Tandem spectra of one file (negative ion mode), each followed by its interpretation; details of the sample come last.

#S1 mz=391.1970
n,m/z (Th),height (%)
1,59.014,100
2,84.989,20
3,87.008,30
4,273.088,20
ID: The ion is C18H31O9-. Confidence 0.93. Elutes at 987 s. Energy setting: 30.
Annotated peaks: m/z 59.014 C2H3O2-; m/z 87.008 C3H3O3-

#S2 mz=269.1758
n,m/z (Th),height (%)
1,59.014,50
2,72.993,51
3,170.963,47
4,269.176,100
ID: The ion is C15H25O4-. Confidence 0.90. Elutes at 987 s. Energy setting: 30.
Annotated peaks: m/z 59.014 C2H3O2-; m/z 72.993 C2HO3-; m/z 269.176 C15H25O4- (precursor)

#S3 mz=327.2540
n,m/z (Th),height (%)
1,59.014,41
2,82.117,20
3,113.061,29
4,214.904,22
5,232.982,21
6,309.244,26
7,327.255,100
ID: The ion is C19H35O4-. Confidence 0.99. Elutes at 987 s. Energy setting: 30.
Annotated peaks: m/z 59.014 C2H3O2-; m/z 113.061 C6H9O2-; m/z 309.244 C19H33O3-; m/z 327.255 C19H35O4- (precursor)

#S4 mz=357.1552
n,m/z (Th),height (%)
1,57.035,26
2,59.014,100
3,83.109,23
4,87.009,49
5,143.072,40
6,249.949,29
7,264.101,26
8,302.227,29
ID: The ion is C17H25O8-. Confidence 0.96. Elutes at 987 s. Energy setting: 30.
Annotated peaks: m/z 57.035 C3H5O-; m/z 59.014 C2H3O2-; m/z 87.009 C3H3O3-; m/z 143.072 C7H11O3-; m/z 264.101 C14H16O5-•

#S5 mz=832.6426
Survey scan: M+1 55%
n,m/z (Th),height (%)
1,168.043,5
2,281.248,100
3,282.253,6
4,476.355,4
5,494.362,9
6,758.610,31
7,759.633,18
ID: Ion C46H91NO9P-, likely [M+CH3COO]- of C44H88NO7P; structure open. Class: Glycerophospholipids. Confidence 0.96. Elutes at 988 s. Energy setting: 30.
Annotated peaks: m/z 168.043 C4H11NO4P-; m/z 281.248 C18H33O2-; m/z 494.362 C25H53NO6P-

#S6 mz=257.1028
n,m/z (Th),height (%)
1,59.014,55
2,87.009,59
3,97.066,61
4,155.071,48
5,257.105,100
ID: The ion is C12H17O6-. Confidence 0.97. Elutes at 988 s. Energy setting: 30.
Annotated peaks: m/z 59.014 C2H3O2-; m/z 87.009 C3H3O3-; m/z 97.066 C6H9O-; m/z 155.071 C8H11O3-; m/z 257.105 C12H17O6- (precursor)

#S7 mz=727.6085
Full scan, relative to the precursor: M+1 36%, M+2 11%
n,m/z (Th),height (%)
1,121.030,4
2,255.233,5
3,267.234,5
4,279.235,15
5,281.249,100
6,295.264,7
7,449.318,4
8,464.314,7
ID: No annotation. Elutes at 988 s. Energy setting: 30.

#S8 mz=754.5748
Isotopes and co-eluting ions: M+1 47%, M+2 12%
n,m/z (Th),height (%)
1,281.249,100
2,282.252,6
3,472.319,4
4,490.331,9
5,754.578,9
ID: The ion is C43H81NO7P-. Class: Glycerophospholipids. Confidence 0.98. Elutes at 988 s. Energy setting: 30.
Annotated peaks: m/z 281.249 C18H33O2-; m/z 490.331 C25H49NO6P-; m/z 754.578 C43H81NO7P- (precursor)

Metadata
Acquired on: Thermo Orbitrap ID-X Tribrid
Preparation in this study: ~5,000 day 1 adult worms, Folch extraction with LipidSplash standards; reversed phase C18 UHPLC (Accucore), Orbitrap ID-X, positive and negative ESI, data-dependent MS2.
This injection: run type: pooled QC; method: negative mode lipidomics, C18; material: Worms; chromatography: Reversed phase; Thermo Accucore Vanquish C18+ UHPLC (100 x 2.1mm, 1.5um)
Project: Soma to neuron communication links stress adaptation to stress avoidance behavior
